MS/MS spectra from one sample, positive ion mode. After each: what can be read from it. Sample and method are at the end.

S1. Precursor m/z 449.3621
59.0628  60 / 81.0736  9 / 147.0832  8 / 163.1466  8 / 279.2343  37 / 287.2407  8 / 319.2596  12 / 367.3313  13 / 385.3586  10 / 389.2004  75 / 389.3416  47 = C26H45O2+ (loss of C2H4O2) / 395.3350  30 / 403.3596  227 = C27H47O2+ (loss of CH2O2) / 405.3770  13 / 413.3405  274 = C28H45O2+ (loss of 2 H2O) / 431.3514  398 = C28H47O3+ (loss of H2O) / 431.3965  9 / 449.3631  999 = C28H49O4+ (precursor)
Annotation?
The ion is C28H49O4+. Another ion of the same compound would help confirm this. Eluted at 2.0 min.

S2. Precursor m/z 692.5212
184.0742  621 = C5H15NO4P+ / 185.0766  133 / 186.0789  60 / 186.0910  26 = C12H12NO+ / 583.4576  46 / 690.3399  43 / 692.5228  999 = C37H75NO8P+ (precursor)
What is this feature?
Fragments are those of a phosphatidylcholine. Mass fits PC 29:0, C37H74NO8P, as [M+H]+. Eluted at 5.5 min.

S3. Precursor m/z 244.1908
55.0560  103 / 69.0708  71 = C5H9+ / 81.0708  82 = C6H9+ / 82.9970  69 / 83.0857  80 = C6H11+ / 95.0854  93 = C7H11+ / 97.1022  57 = C7H13+ / 101.0096  84 / 101.9499  74 / 107.0857  65 = C8H11+ / 111.0767  47 / 121.1025  126 / 124.0252  104 / 141.0895  83 / 142.9764  44 / 143.0544  104 / 163.1482  265 = C12H19+ (loss of CH7NO3) / 181.1587  385 = C12H21O+ (loss of CH5NO2) / 184.0850  87 / 198.1860  91 = C12H24NO+ (loss of CH2O2) / 203.0377  49 / 208.1706  146 = C13H22NO+ (loss of 2 H2O) / 209.1558  61 / 226.1827  275 / 227.1051  50 / 227.1635  696 = C13H23O3+ (loss of NH3) / 227.2013  108 / 244.1902  999 = C13H26NO3+ (precursor)
What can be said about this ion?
The ion is C13H26NO3+. Eluted at 3.3 min.
Structure candidates for C13H25NO3 [M+H]+, most likely first: 13-amino-13-oxotridecanoic acid, NC(=O)CCCCCCCCCCCC(=O)O (in silico), p=11%; none of these, p=89%

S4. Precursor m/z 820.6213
184.0724  165 = C5H15NO4P+ / 760.5119  6 / 761.5345  13 / 762.6017  223 / 818.0010  5 / 820.6222  999 = C48H87NO7P+ (precursor)
What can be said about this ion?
Level 3: PC O-40:6 | C48H86NO7P | [M+H]+. Eluted at 7.3 min.

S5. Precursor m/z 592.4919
125.1016  20 / 171.0994  38 / 184.0742  35 / 279.2305  62 = C18H31O2+ / 291.2332  21 / 385.3538  21 / 387.3646  45 = C27H47O+ / 389.3443  75 / 403.3586  120 = C27H47O2+ / 461.3837  27 / 475.3690  44 / 503.4322  24 / 511.4554  51 / 521.4370  20 / 521.4678  28 / 539.4496  108 = C36H59O3+ (loss of 2 H2O + NH3) / 557.4574  861 = C36H61O4+ (loss of H2O + NH3) / 575.4678  999 = C36H63O5+ (loss of NH3)
Identity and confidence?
Ion C36H66NO5+, likely [M+NH4]+ of C36H62O5; structure open. Eluted at 2.7 min.

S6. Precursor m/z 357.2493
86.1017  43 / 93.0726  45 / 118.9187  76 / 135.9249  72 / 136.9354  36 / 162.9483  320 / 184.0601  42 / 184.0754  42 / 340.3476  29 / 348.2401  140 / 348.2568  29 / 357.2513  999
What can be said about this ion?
No confident match or formula. Eluted at 5.1 min.

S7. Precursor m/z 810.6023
86.0985  7 / 124.9999  19 = C2H6O4P+ / 184.0729  219 = C5H15NO4P+ / 184.9611  8 / 524.3713  13 = C26H55NO7P+ / 526.3286  5 / 627.5292  6 / 808.0164  39 / 810.6003  999 = C46H85NO8P+ (precursor)
Annotation?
Fragments are those of a phosphatidylcholine. Mass fits PC 38:4, C46H84NO8P, as [M+H]+. Eluted at 6.9 min.

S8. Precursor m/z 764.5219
146.9830  14 = C4H4O4P+ / 184.0724  28 / 547.4553  6 / 547.4778  6 / 569.4544  49 / 570.4327  8 / 579.5332  58 / 581.4525  45 / 581.4800  27 / 593.4210  12 / 593.4573  38 / 623.4894  22 / 623.5195  14 / 693.4462  41 = C37H67NaO8P+ (loss of C4H9N) / 693.4799  6 / 705.4476  84 = C38H67NaO8P+ (loss of C3H9N) / 705.4811  16 / 711.5441  7 / 717.4417  40 / 717.4901  20 / 734.5237  8 / 752.5175  296 / 753.5208  56 / 764.5240  999 = C41H76NNaO8P+ (precursor)
Identity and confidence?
Ion C41H76NNaO8P+, likely [M+Na]+ of C41H76NO8P; structure open. Class: Glycerophospholipids. Eluted at 5.6 min.

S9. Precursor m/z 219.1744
54.9877  11 / 79.0544  17 = C6H7+ / 91.0548  20 = C7H7+ / 98.9762  154 / 105.0714  18 / 115.0535  17 = C9H7+ / 117.0711  19 / 119.0843  48 = C9H11+ / 121.1021  32 = C9H13+ (loss of C6H10O) / 128.0579  15 / 129.0702  20 / 131.0915  17 / 133.1023  42 = C10H13+ (loss of C5H10O) / 143.0862  13 / 145.1012  25 = C11H13+ (loss of C4H10O) / 149.1049  12 / 155.0849  19 / 158.9939  25 / 159.0352  37 / 159.0814  12 / 160.1281  11 / 161.0961  19 = C11H13O+ (loss of C4H10) / 161.1307  30 / 170.1111  24 / 187.1129  27 / 188.1180  20 / 203.1426  235 = C14H19O+ (loss of CH4) / 219.1737  999 = C15H23O+ (precursor)
Best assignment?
The ion is C15H23O+. Eluted at 5.7 min.
Structure candidates for C15H24O2 [M+H-H2O]+, most likely first: 3,5-Di-tert-butyl-4-hydroxybenzyl alcohol, CC(C)(C)c1cc(CO)cc(C(C)(C)C)c1O, p=30%; none of these, p=70%

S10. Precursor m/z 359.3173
57.0740  37 / 71.0876  37 / 81.0707  21 = C6H9+ / 85.1012  25 = C6H13+ / 95.0856  41 = C7H11+ / 97.1006  22 = C7H13+ / 109.1009  22 = C8H13+ / 123.1145  27 / 249.2560  27 = C18H33+ / 267.2669  193 = C18H35O+ (loss of C3H8O3) / 285.2753  64 / 341.3027  999 = C21H41O3+ (loss of H2O) / 342.0981  26 / 359.3147  247 = C21H43O4+ (precursor)
What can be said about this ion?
C21H42O4, [M+H]+: MG 18:0 or an isomer (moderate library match). Eluted at 3.7 min.

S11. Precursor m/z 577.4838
59.0639  6 / 104.1052  6 / 121.1012  11 = C9H13+ / 123.1177  12 = C9H15+ / 135.1122  6 / 137.0981  6 / 139.1064  11 / 147.1161  34 = C11H15+ / 161.1322  5 = C12H17+ / 165.1271  21 = C11H17O+ / 183.1404  13 / 263.2362  15 = C18H31O+ / 293.2479  12 = C19H33O2+ / 401.3389  10 = C27H45O2+ / 405.3734  8 = C27H49O2+ / 419.3802  20 / 460.2624  7 / 463.3918  15 = C33H51O+ / 523.4551  9 / 541.4794  12 / 559.4736  108 = C36H63O4+ (loss of H2O) / 559.5328  8 / 560.4130  6 / 577.4825  999 = C36H65O5+ (precursor)
Which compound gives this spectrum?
The ion is C36H65O5+. Eluted at 1.8 min.
Structure candidates for C36H64O5 [M+H]+, most likely first: COCC(O)CC1CCCC(C2CCC(C)C3C(O)C4C(C)C5(C)C(O)C(C(C)O)C(C)CC5(C)CC4(C)CC23)C1, p=4%; CCCCC(=O)OC1CCC2(C)C(CCC3(C)C2CC(O)C2C(C(C)(O)CCCC(C)(C)OC)CCC23C)C1(C)C, p=3%; CCOC(O)CC1CCC(C2CCC(C)C3C(O)C4C(C)C5(C)C(O)C(C(C)O)C(C)CC5(C)CC4(C)CC23)CC1, p=3%; none of these, p=90%

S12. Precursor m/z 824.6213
162.9541  5 / 184.0743  141 / 198.0921  7 = C13H12NO+ / 608.5610  15 = C38H74NO4+ / 765.4860  58 / 765.5258  5 / 824.6151  999 = C47H87NO8P+ (precursor)
Identity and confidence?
Precursor ion composition C47H87NO8P+; no structure assigned. Eluted at 6.9 min.

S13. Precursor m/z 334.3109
55.0562  39 / 81.0713  84 / 83.0864  42 = C6H11+ / 84.0813  40 = C5H10N+ / 95.0866  60 = C7H11+ / 98.9911  52 / 107.0697  51 / 123.1212  68 / 125.0994  65 / 133.1009  77 = C10H13+ / 135.1131  76 / 167.0555  83 / 181.1610  39 / 217.1977  77 / 247.2044  82 = C17H27O+ (loss of C5H13N) / 251.1437  55 / 263.2347  75 / 281.2541  183 / 289.2996  49 / 292.1273  40 / 292.1767  92 / 299.1481  40 / 299.2188  80 / 299.2737  78 = C22H35+ (loss of H2O + NH3) / 317.0835  52 / 317.2862  500 = C22H37O+ (loss of NH3) / 317.3056  311 = C22H39N+• / 334.3107  999 = C22H40NO+ (precursor)
What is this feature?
The ion is C22H40NO+. Eluted at 3.3 min.

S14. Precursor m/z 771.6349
184.0734  999 = C5H15NO4P+ / 185.0770  86 / 628.5362  128 / 629.5452  93 / 630.5419  635 / 769.1303  25 / 769.1788  35
Best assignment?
Level 3: SM 39:2;O2 | C44H87N2O6P | [M+H]+. Eluted at 6.9 min.

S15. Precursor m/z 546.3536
146.9811  61 = C2H5NaO4P+ / 341.3030  104 = C21H41O3+ / 487.2803  379 = C23H45NaO7P+ (loss of C3H9N) / 546.3543  999 = C26H54NNaO7P+ (precursor)
Identity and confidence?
Lipid LPC 18:0 (C26H54NO7P, [M+Na]+), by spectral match. Eluted at 2.2 min.

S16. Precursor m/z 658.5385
133.0950  17 / 143.0873  20 / 153.1244  17 / 171.1185  17 / 201.1620  29 / 203.1792  56 = C15H23+ / 267.2164  37 / 269.2269  79 = C20H29+ / 271.2535  22 / 285.2234  43 / 287.2338  87 / 335.2643  26 / 337.2725  786 = C21H37O3+ / 339.2885  165 = C21H39O3+ / 361.2802  169 / 459.3235  16 / 623.4988  247 = C41H67O4+ (loss of H2O + NH3) / 641.5145  427 = C41H69O5+ (loss of NH3) / 658.5463  999 = C41H72NO5+ (precursor)
Which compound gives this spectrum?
Level 4: C41H72NO5+. Eluted at 7.2 min.

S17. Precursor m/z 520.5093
252.2665  58 / 264.2683  999 = C18H34N+ / 280.2562  31 / 282.2764  185 / 490.4934  35 / 502.4948  126 = C34H64NO+ (loss of H2O) / 502.5226  44 / 520.5106  937 = C34H66NO2+ (precursor)
Which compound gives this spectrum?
The ion is C34H66NO2+. Eluted at 5.8 min.

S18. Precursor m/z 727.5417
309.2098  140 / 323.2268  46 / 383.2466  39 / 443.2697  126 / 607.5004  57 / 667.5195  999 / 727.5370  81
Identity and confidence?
Not annotated. Eluted at 3.2 min.

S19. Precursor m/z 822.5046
184.0733  999 = C5H15NO4P+ / 586.3268  79 = C33H49NO6P+ / 639.4914  116 = C41H68O3P+ / 724.5382  79 / 763.4827  199
Best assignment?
Fragments are those of a phosphatidylcholine. Mass fits PC 40:12, C48H72NO8P, as [M+H]+. Eluted at 5.4 min.

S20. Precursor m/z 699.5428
184.0734  332 = C5H15NO4P+ / 601.5150  20 / 614.4373  30 / 640.3209  22 / 697.2944  11 / 697.3447  8 / 699.5444  999 = C39H76N2O6P+ (precursor)
What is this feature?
Lipid: SM 34:3;O2 (C39H75N2O6P, [M+H]+). Eluted at 4.8 min.

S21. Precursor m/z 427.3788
57.0747  29 / 69.0695  26 / 97.0653  25 / 121.1001  94 = C9H13+ / 121.1080  21 / 139.1135  169 / 139.1272  32 / 149.0958  33 / 185.1172  942 = C10H17O3+ / 203.1241  93 / 297.2435  159 = C18H33O3+ / 315.2492  153 / 410.2532  26 / 427.3769  999 = C26H51O4+ (precursor)
Annotation?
Ion C26H51O4+, likely [M+H]+ of C26H50O4; structure open. Class: Fatty Acyls. Eluted at 5.4 min.
Structure candidates for C26H50O4 [M+H]+, most likely first: Dioctyl sebacate, CCCCCCCCOC(=O)CCCCCCCCC(=O)OCCCCCCCC, p=30%; bis (2ethylhexyl) sebacate, CCCCC(CC)COC(=O)CCCCCCCCC(=O)OCC(CC)CCCC, p=14%; bis(6-methylheptyl) decanedioate, CC(C)CCCCCOC(=O)CCCCCCCCC(=O)OCCCCCC(C)C, p=4%; none of these, p=52%

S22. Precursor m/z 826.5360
146.9836  7 = C4H4O4P+ / 184.0735  21 / 621.4984  11 / 643.4690  128 / 767.4604  143 = C43H69NaO8P+ (loss of C3H9N) / 808.5873  72 / 826.5360  999 = C46H78NNaO8P+ (precursor)
What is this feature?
Ion C46H78NNaO8P+, likely [M+Na]+ of C46H78NO8P; structure open. Eluted at 5.5 min.

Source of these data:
Sample origin: Homo sapiens
Sample: material: plasma
Project: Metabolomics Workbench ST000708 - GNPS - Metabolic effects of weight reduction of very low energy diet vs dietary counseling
